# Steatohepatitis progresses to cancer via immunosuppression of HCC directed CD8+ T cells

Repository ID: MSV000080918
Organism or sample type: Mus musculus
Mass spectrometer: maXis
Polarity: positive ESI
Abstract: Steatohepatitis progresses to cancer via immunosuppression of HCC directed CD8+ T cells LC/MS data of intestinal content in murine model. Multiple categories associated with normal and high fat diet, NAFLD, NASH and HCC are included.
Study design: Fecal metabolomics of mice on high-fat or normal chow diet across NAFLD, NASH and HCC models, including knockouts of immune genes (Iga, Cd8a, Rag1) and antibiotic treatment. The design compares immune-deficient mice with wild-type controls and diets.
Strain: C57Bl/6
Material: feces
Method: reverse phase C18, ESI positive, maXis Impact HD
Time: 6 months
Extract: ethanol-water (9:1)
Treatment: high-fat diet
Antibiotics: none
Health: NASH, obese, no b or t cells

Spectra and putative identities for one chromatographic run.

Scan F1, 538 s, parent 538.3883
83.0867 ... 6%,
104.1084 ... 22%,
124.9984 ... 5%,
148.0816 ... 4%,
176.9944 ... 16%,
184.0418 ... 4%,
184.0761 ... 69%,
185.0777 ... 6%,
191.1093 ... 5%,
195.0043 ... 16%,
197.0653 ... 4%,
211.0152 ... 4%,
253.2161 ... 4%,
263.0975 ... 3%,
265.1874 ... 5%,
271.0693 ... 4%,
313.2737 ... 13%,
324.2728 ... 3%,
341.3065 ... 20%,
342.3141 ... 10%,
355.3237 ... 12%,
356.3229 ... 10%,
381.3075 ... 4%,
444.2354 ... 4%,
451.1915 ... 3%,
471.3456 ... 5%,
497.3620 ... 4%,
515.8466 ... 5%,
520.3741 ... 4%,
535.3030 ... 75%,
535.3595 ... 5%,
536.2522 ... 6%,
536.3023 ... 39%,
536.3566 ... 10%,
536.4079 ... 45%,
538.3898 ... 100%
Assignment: lysophosphatidylcholine; LPC 19:0; C27H56NO7P; [M+H]+.
Annotated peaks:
- 83.0867 C6H11+
- 104.1084 C5H14NO+
- 176.9944 C5H6O5P+
- 191.1093 C12H15O2+
- 195.0043 C5H8O6P+
- 253.2161 C16H29O2+
- 313.2737 C19H37O3+
- 341.3065 C21H41O3+
- 355.3237 C22H43O3+
- 471.3456 C23H52O7P+ (loss of C4H5N)
- 497.3620 C25H54O7P+ (loss of C2H3N)
- 520.3741 C27H55NO6P+ (loss of H2O)
- 538.3898 precursor

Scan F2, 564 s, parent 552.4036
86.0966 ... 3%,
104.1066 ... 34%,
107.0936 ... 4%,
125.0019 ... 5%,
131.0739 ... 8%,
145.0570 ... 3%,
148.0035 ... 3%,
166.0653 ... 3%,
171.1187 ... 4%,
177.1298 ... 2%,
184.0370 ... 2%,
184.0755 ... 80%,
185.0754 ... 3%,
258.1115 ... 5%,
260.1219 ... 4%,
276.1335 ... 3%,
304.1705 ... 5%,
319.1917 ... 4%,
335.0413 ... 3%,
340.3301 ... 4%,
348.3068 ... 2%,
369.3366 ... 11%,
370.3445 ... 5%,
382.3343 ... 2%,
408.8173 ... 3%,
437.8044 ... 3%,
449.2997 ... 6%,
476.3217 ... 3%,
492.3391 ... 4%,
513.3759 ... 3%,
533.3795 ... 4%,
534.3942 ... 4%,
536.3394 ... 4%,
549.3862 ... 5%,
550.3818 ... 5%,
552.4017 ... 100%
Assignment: [M+H]+ of LPC 20:0, C28H58NO7P (rule-based lipid annotation).
Annotated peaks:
- 104.1066 C5H14NO+
- 125.0019 C2H6O4P+
- 171.1187 C13H15+
- 369.3366 C23H45O3+
- 449.2997 C23H46O6P+
- 534.3942 C28H57NO6P+ (loss of H2O)
- 552.4017 precursor

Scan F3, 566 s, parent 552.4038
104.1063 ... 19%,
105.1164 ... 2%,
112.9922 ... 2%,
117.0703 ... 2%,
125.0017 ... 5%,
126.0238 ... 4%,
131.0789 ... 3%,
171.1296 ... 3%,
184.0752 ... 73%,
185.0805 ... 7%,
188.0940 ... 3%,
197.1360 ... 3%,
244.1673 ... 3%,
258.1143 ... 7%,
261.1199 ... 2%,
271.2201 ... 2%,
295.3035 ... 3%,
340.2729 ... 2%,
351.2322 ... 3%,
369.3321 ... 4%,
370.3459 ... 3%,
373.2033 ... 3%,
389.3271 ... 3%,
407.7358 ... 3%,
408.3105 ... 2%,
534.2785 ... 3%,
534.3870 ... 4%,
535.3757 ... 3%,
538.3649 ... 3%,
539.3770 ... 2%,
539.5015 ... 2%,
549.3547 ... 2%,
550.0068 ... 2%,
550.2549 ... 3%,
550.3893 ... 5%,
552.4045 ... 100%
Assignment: lysophosphatidylcholine; LPC 20:0; C28H58NO7P; [M+H]+.
Annotated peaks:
- 104.1063 C5H14NO+
- 125.0017 C2H6O4P+
- 188.0940 C8H14NO4+
- 552.4045 precursor

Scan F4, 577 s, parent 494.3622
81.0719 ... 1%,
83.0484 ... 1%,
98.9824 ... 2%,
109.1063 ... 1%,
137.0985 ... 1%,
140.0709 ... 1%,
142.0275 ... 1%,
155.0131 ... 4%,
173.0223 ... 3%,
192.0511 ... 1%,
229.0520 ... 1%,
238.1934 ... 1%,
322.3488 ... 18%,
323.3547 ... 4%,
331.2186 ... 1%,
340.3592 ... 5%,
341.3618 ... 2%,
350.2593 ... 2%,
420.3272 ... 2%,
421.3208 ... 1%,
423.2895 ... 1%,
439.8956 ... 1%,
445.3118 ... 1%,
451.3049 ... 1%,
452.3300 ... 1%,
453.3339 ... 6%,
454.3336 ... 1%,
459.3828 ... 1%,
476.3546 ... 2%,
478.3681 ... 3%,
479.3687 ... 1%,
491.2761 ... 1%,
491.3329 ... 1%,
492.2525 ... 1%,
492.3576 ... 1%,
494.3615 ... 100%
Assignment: Ion formula C25H53NO6P+; adduct and structure open. Estimated probability 1.00.
Annotated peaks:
- 137.0985 C9H13O+
- 140.0709 C7H10NO2+
- 322.3488 C22H44N+
- 340.3592 C22H46NO+
- 420.3272 C22H47NO4P+ (loss of C3H6O2)
- 423.2895 C21H44O6P+ (loss of C4H9N)
- 445.3118 C24H46O5P+ (loss of CH7NO)
- 453.3339 C23H50O6P+ (loss of C2H3N)
- 454.3336 C22H49NO6P+ (loss of C3H4)
- 476.3546 C25H51NO5P+ (loss of H2O)
- 494.3615 precursor

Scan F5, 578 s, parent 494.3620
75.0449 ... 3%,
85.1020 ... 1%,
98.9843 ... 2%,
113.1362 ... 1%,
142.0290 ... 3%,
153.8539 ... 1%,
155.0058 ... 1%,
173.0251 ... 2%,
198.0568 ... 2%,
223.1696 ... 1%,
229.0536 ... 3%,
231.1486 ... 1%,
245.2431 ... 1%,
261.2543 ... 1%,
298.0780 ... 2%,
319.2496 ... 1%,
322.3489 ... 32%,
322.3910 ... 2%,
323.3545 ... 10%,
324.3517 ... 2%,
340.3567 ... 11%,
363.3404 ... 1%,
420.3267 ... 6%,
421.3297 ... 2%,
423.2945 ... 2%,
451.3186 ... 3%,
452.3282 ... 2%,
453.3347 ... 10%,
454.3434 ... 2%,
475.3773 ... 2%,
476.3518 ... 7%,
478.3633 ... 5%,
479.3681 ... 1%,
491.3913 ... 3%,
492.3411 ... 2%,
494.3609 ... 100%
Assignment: Ion formula C25H53NO6P+; adduct and structure open. Estimated probability 1.00.
Annotated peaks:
- 75.0449 C3H7O2+
- 85.1020 C6H13+
- 98.9843 H4O4P+
- 322.3489 C22H44N+
- 340.3567 C22H46NO+
- 420.3267 C22H47NO4P+ (loss of C3H6O2)
- 451.3186 C23H48O6P+ (loss of C2H5N)
- 453.3347 C23H50O6P+ (loss of C2H3N)
- 476.3518 C25H51NO5P+ (loss of H2O)
- 494.3609 precursor

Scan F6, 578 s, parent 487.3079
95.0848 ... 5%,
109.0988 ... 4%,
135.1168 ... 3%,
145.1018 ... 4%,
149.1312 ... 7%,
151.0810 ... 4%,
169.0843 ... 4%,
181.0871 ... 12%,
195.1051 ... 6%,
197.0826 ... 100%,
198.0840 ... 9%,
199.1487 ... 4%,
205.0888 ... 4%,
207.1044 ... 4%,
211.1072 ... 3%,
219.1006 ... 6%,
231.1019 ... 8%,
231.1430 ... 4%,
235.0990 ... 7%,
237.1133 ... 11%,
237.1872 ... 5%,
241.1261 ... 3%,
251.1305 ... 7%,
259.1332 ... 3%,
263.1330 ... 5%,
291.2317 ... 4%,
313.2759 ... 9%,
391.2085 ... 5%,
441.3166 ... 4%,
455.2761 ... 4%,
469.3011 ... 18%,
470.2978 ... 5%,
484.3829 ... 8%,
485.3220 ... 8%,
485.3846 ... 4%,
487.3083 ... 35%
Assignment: Ion formula C29H43O6+; adduct and structure open. Estimated probability 0.94.
Annotated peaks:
- 95.0848 C7H11+
- 145.1018 C11H13+
- 181.0871 C10H13O3+
- 197.0826 C10H13O4+
- 205.0888 C12H13O3+
- 219.1006 C13H15O3+
- 231.1019 C14H15O3+
- 235.0990 C13H15O4+
- 237.1133 C13H17O4+
- 237.1872 C15H25O2+
- 251.1305 C14H19O4+
- 291.2317 C19H31O2+
- 313.2759 C19H37O3+
- 455.2761 C28H39O5+ (loss of CH4O)
- 469.3011 C29H41O5+ (loss of H2O)
- 487.3083 precursor

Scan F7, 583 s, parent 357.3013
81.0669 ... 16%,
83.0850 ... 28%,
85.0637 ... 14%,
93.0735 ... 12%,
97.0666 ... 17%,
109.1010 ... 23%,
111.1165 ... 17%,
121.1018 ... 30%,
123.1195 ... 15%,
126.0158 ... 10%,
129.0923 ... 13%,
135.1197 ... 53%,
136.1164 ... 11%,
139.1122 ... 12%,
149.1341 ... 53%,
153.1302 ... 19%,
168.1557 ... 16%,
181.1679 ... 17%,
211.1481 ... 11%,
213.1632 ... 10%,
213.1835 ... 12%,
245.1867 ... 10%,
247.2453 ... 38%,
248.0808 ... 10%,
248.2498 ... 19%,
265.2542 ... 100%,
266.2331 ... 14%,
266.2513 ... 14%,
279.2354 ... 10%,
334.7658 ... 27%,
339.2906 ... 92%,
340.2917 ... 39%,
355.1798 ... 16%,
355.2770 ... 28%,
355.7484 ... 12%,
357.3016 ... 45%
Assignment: Ion formula C21H41O4+; adduct and structure open. Estimated probability 0.99.
Annotated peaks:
- 83.0850 C6H11+
- 85.0637 C5H9O+
- 97.0666 C6H9O+
- 109.1010 C8H13+
- 111.1165 C8H15+
- 121.1018 C9H13+
- 129.0923 C7H13O2+
- 139.1122 C9H15O+
- 149.1341 C11H17+
- 213.1835 C13H25O2+
- 247.2453 C18H31+
- 265.2542 C18H33O+ (loss of C3H8O3)
- 279.2354 C18H31O2+ (loss of C3H10O2)
- 339.2906 C21H39O3+ (loss of H2O)
- 357.3016 precursor

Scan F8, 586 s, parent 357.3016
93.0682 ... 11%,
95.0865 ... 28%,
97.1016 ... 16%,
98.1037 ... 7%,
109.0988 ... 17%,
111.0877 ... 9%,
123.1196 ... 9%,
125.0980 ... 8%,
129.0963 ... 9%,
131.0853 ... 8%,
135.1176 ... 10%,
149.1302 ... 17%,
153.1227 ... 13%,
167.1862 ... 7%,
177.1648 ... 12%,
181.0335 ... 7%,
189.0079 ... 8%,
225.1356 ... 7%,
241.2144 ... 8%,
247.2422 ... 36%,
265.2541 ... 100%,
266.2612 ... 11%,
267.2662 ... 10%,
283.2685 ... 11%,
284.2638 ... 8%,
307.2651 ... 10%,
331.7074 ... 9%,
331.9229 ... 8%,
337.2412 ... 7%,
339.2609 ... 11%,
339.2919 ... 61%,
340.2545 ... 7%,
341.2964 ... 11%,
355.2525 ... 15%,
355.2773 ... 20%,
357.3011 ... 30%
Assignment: Ion formula C21H41O4+; adduct and structure open. Estimated probability 1.00.
Annotated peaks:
- 95.0865 C7H11+
- 97.1016 C7H13+
- 125.0980 C8H13O+
- 131.0853 C10H11+
- 135.1176 C10H15+
- 177.1648 C13H21+
- 247.2422 C18H31+
- 265.2541 C18H33O+ (loss of C3H8O3)
- 307.2651 C20H35O2+ (loss of CH6O2)
- 339.2919 C21H39O3+ (loss of H2O)
- 357.3011 precursor

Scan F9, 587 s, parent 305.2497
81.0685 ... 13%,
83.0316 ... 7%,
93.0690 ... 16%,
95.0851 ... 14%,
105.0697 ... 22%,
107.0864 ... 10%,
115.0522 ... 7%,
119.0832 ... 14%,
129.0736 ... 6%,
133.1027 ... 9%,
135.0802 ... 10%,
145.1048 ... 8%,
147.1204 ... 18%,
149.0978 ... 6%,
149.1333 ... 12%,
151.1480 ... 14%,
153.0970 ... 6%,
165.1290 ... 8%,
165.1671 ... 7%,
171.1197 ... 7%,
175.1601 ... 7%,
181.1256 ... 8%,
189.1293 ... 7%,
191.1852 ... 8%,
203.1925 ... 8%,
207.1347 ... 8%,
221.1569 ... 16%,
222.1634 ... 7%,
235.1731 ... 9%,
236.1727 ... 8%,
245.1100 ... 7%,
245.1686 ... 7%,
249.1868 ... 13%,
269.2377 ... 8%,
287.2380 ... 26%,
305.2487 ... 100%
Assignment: Ion formula C20H33O2+; adduct and structure open. Estimated probability 1.00.
Annotated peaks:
- 81.0685 C6H9+
- 93.0690 C7H9+
- 95.0851 C7H11+
- 105.0697 C8H9+
- 107.0864 C8H11+
- 133.1027 C10H13+
- 135.0802 C9H11O+
- 149.0978 C10H13O+
- 149.1333 C11H17+
- 151.1480 C11H19+
- 165.1290 C11H17O+
- 189.1293 C13H17O+
- 221.1569 C14H21O2+ (loss of C6H12)
- 235.1731 C15H23O2+ (loss of C5H10)
- 249.1868 C16H25O2+ (loss of C4H8)
- 287.2380 C20H31O+ (loss of H2O)
- 305.2487 precursor

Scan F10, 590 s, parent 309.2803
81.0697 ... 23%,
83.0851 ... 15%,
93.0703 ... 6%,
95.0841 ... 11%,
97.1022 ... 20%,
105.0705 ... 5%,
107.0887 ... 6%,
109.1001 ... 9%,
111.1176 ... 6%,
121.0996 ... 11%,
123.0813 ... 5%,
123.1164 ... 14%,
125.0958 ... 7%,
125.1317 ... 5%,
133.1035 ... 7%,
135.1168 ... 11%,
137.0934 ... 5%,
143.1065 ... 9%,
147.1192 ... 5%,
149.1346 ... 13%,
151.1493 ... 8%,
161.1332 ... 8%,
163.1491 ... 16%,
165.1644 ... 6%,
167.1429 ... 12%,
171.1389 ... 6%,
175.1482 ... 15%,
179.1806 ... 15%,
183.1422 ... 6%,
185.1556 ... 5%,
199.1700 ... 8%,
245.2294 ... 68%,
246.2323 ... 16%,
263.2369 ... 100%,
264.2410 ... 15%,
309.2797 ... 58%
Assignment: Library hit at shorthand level: FA 18:2 ethyl ester | C20H36O2 | [M+H]+.
Annotated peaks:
- 81.0697 C6H9+
- 83.0851 C6H11+
- 93.0703 C7H9+
- 95.0841 C7H11+
- 97.1022 C7H13+
- 105.0705 C8H9+
- 109.1001 C8H13+
- 111.1176 C8H15+
- 123.1164 C9H15+
- 125.0958 C8H13O+
- 125.1317 C9H17+
- 133.1035 C10H13+
- 135.1168 C10H15+
- 143.1065 C8H15O2+
- 147.1192 C11H15+
- 149.1346 C11H17+
- 151.1493 C11H19+
- 161.1332 C12H17+
- 163.1491 C12H19+
- 165.1644 C12H21+
- 167.1429 C11H19O+
- 179.1806 C13H23+
- 185.1556 C11H21O2+
- 199.1700 C12H23O2+
- 245.2294 C18H29+ (loss of C2H8O2)
- 263.2369 C18H31O+ (loss of C2H6O)
- 309.2797 precursor

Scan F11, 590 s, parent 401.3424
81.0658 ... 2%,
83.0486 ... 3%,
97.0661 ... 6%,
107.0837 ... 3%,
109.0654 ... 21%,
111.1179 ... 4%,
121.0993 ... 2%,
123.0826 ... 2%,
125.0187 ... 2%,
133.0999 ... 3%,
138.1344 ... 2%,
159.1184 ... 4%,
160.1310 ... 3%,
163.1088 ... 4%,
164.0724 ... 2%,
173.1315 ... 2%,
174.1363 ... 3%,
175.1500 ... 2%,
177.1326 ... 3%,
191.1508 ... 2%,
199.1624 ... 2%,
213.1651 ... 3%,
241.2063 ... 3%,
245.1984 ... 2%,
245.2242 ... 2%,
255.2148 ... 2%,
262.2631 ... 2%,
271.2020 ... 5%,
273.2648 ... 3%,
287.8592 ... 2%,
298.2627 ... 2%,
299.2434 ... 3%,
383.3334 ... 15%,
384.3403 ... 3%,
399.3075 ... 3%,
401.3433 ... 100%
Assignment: Ion formula C27H45O2+; adduct and structure open. Class: Steroids and steroid derivatives. Estimated probability 0.95.
Annotated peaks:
- 83.0486 C5H7O+
- 97.0661 C6H9O+
- 109.0654 C7H9O+
- 111.1179 C8H15+
- 123.0826 C8H11O+
- 133.0999 C10H13+
- 159.1184 C12H15+
- 173.1315 C13H17+
- 175.1500 C13H19+
- 213.1651 C16H21+
- 255.2148 C19H27+
- 383.3334 C27H43O+ (loss of H2O)
- 401.3433 precursor
Possible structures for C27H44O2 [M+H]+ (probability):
- 7-alpha-hydroxy-4-cholesten-3-one, CC(C)CCCC(C)C1CCC2C3C(O)CC4=CC(=O)CCC4(C)C3CCC12C 0.10
- CC(C)CCCC(C)C1(O)CCC2C3CCC4=CC(=O)CCC4(C)C3CCC21C 0.05
- CCC(CCC(C)(C)O)C1CCC2C3CCC4=CC(=O)CCC4(C)C3CCC12C 0.05
- CC(C)CC(O)CC(C)C1CCC2C3CCC4=CC(=O)CCC4(C)C3CCC12C 0.05
- CC(C)CCC(O)C(C)C1CCC2C3CCC4=CC(=O)CCC4(C)C3CCC12C 0.04
- other 0.71

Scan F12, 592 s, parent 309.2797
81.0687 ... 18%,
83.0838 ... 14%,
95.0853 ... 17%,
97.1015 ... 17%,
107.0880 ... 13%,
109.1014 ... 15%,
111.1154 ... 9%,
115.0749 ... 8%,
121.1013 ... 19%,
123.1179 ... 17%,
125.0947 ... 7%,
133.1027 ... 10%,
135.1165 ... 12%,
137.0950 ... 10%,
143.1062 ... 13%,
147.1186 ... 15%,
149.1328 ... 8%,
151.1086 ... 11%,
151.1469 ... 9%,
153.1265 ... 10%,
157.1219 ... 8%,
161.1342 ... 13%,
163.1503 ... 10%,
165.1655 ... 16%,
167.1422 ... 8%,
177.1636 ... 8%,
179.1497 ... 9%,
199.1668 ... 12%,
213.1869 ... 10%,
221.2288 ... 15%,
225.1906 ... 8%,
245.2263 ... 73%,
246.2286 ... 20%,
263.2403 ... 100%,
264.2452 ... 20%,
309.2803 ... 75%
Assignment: Likely formula C20H36O2 ([M+H]+, ion C20H37O2+). Class: Fatty Acyls. Estimated probability 0.96.
Annotated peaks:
- 81.0687 C6H9+
- 95.0853 C7H11+
- 97.1015 C7H13+
- 109.1014 C8H13+
- 115.0749 C6H11O2+
- 121.1013 C9H13+
- 123.1179 C9H15+
- 133.1027 C10H13+
- 135.1165 C10H15+
- 137.0950 C9H13O+
- 143.1062 C8H15O2+
- 147.1186 C11H15+
- 149.1328 C11H17+
- 153.1265 C10H17O+
- 157.1219 C9H17O2+
- 161.1342 C12H17+
- 163.1503 C12H19+
- 165.1655 C12H21+
- 167.1422 C11H19O+
- 177.1636 C13H21+
- 213.1869 C13H25O2+ (loss of C7H12)
- 221.2288 C16H29+ (loss of C4H8O2)
- 245.2263 C18H29+ (loss of C2H8O2)
- 263.2403 C18H31O+ (loss of C2H6O)
- 309.2803 precursor

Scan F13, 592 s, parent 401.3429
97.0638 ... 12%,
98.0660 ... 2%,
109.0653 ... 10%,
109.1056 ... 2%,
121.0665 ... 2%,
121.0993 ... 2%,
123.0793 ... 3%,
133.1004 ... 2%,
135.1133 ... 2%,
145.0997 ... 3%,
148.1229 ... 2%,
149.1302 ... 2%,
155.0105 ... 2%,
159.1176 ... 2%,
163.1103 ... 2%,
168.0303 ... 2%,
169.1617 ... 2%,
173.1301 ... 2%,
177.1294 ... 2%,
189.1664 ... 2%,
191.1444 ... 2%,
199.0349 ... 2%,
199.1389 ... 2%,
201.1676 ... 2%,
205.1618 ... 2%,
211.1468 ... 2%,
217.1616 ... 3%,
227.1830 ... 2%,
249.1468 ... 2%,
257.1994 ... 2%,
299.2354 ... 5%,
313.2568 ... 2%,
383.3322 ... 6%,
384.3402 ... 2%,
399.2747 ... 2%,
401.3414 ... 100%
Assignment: Ion formula C27H45O2+; adduct and structure open. Estimated probability 0.94.
Annotated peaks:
- 97.0638 C6H9O+
- 109.0653 C7H9O+
- 121.0665 C8H9O+
- 123.0793 C8H11O+
- 133.1004 C10H13+
- 159.1176 C12H15+
- 177.1294 C12H17O+
- 189.1664 C14H21+
- 191.1444 C13H19O+
- 205.1618 C14H21O+
- 211.1468 C16H19+
- 217.1616 C15H21O+
- 227.1830 C17H23+
- 299.2354 C21H31O+
- 313.2568 C22H33O+ (loss of C5H12O)
- 383.3322 C27H43O+ (loss of H2O)
- 401.3414 precursor
Possible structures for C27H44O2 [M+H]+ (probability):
- CC(C)CC(O)CC(C)C1CCC2C3CCC4=CC(=O)CCC4(C)C3CCC12C 0.04
- 3-oxocholest-4-en-26-ol, CC(CO)CCCC(C)C1CCC2C3CCC4=CC(=O)CCC4(C)C3CCC12C 0.03
- CC(C)CCC(O)C(C)C1CCC2C3CCC4=CC(=O)CCC4(C)C3CCC12C 0.03
- other 0.90

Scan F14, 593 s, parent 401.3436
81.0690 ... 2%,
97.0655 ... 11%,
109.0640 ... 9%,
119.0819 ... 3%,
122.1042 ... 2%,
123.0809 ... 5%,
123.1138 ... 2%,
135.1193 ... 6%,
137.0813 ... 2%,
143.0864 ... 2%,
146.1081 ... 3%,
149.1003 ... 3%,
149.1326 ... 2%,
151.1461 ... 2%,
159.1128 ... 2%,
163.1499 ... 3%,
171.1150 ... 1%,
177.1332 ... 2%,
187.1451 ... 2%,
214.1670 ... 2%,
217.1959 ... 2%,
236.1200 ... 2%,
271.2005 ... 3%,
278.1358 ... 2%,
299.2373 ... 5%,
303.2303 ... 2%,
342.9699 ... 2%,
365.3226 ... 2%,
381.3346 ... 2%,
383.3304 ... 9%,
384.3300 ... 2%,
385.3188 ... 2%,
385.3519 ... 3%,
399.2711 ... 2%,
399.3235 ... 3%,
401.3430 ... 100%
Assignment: Ion formula C27H45O2+; adduct and structure open. Estimated probability 0.98.
Annotated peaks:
- 81.0690 C6H9+
- 97.0655 C6H9O+
- 109.0640 C7H9O+
- 123.0809 C8H11O+
- 135.1193 C10H15+
- 143.0864 C11H11+
- 149.1326 C11H17+
- 163.1499 C12H19+
- 217.1959 C16H25+
- 299.2373 C21H31O+
- 303.2303 C20H31O2+ (loss of C7H14)
- 365.3226 C27H41+ (loss of 2 H2O)
- 383.3304 C27H43O+ (loss of H2O)
- 401.3430 precursor
Possible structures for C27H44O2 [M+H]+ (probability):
- alfacalcidol, C=C1C(=CC=C2CCCC3(C)C2CCC3C(C)CCCC(C)C)CC(O)CC1O 0.25
- CC(C)CCCC(C)C1CCC2C3CCC4=CC(=O)CCC4(C)C3C(O)CC12C 0.04
- CC(C)CC(O)CC(C)C1CCC2C3CCC4=CC(=O)CCC4(C)C3CCC12C 0.04
- CC(C)CCC(O)C(C)C1CCC2C3CCC4=CC(=O)CCC4(C)C3CCC12C 0.04
- other 0.63

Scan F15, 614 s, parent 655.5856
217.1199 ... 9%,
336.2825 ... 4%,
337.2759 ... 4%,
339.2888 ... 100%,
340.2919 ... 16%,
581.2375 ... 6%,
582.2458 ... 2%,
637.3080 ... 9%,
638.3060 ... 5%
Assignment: Ion formula C38H80NaO6+; adduct and structure open. Estimated probability 0.94.

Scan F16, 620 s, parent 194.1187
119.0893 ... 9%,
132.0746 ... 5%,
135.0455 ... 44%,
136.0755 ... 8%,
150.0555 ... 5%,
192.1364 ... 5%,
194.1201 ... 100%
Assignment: Likely formula C11H15NO2 ([M+H]+, ion C11H16NO2+). Estimated probability 0.90.
Annotated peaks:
- 135.0455 C8H7O2+ (loss of C3H9N)
- 136.0755 C8H10NO+ (loss of C3H6O)
- 150.0555 C8H8NO2+ (loss of C3H8)
- 194.1201 precursor
Possible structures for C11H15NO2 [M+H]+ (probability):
- 1,3-Benzodioxolylbutanamine, CCC(N)Cc1ccc2c(c1)OCO2 0.24
- CC(N)CCc1ccc2cc1OCO2 0.06
- other 0.70

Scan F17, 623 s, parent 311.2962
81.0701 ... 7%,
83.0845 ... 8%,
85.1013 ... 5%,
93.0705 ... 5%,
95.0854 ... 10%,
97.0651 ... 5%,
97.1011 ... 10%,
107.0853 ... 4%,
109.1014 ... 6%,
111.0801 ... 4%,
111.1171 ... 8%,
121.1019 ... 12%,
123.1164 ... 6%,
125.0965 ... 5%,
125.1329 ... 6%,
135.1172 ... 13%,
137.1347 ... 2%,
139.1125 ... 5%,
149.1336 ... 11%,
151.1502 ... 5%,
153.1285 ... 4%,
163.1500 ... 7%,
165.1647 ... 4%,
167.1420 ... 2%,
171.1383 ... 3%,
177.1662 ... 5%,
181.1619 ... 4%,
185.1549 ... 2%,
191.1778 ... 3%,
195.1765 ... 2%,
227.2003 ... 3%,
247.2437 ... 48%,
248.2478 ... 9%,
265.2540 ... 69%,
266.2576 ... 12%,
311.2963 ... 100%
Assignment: [M+H]+ of FA 18:1 ethyl ester, C20H38O2; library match, given at the level the spectrum supports.
Annotated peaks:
- 81.0701 C6H9+
- 83.0845 C6H11+
- 85.1013 C6H13+
- 93.0705 C7H9+
- 95.0854 C7H11+
- 97.0651 C6H9O+
- 97.1011 C7H13+
- 107.0853 C8H11+
- 109.1014 C8H13+
- 111.0801 C7H11O+
- 111.1171 C8H15+
- 121.1019 C9H13+
- 123.1164 C9H15+
- 125.0965 C8H13O+
- 125.1329 C9H17+
- 135.1172 C10H15+
- 137.1347 C10H17+
- 139.1125 C9H15O+
- 149.1336 C11H17+
- 151.1502 C11H19+
- 153.1285 C10H17O+
- 163.1500 C12H19+
- 165.1647 C12H21+
- 167.1420 C11H19O+
- 171.1383 C10H19O2+
- 185.1549 C11H21O2+
- 195.1765 C13H23O+
- 247.2437 C18H31+ (loss of C2H8O2)
- 265.2540 C18H33O+ (loss of C2H6O)
- 311.2963 precursor

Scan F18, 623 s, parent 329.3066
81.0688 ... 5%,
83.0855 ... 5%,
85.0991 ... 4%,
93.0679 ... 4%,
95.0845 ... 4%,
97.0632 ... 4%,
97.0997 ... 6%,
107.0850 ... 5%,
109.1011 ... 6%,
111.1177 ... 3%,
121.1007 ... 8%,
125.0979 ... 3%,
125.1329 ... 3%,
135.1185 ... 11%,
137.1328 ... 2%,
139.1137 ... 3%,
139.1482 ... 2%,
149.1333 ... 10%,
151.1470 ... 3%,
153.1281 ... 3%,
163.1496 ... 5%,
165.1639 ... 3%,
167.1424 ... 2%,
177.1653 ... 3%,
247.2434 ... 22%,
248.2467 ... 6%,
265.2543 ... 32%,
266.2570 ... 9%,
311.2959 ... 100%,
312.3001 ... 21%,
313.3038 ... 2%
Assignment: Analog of Methyl 12-hydroxyoctadecanoate (CCCCCCC(O)CCCCCCCCCCC(=O)OC); mass difference +14.0157, +CH2. Ion C20H41O3+, neutral C20H40O3. Probably one more CH2 (methylated form or homolog); the site is not known. The link is tentative.
Annotated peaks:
- 81.0688 C6H9+
- 83.0855 C6H11+
- 95.0845 C7H11+
- 97.0997 C7H13+
- 107.0850 C8H11+
- 109.1011 C8H13+
- 111.1177 C8H15+
- 121.1007 C9H13+
- 125.0979 C8H13O+
- 125.1329 C9H17+
- 135.1185 C10H15+
- 137.1328 C10H17+
- 139.1137 C9H15O+
- 139.1482 C10H19+
- 149.1333 C11H17+
- 151.1470 C11H19+
- 153.1281 C10H17O+
- 163.1496 C12H19+
- 165.1639 C12H21+
- 167.1424 C11H19O+
- 177.1653 C13H21+
- 247.2434 C18H31+ (loss of C2H10O3)
- 265.2543 C18H33O+ (loss of C2H8O2)
- 311.2959 C20H39O2+ (loss of H2O)
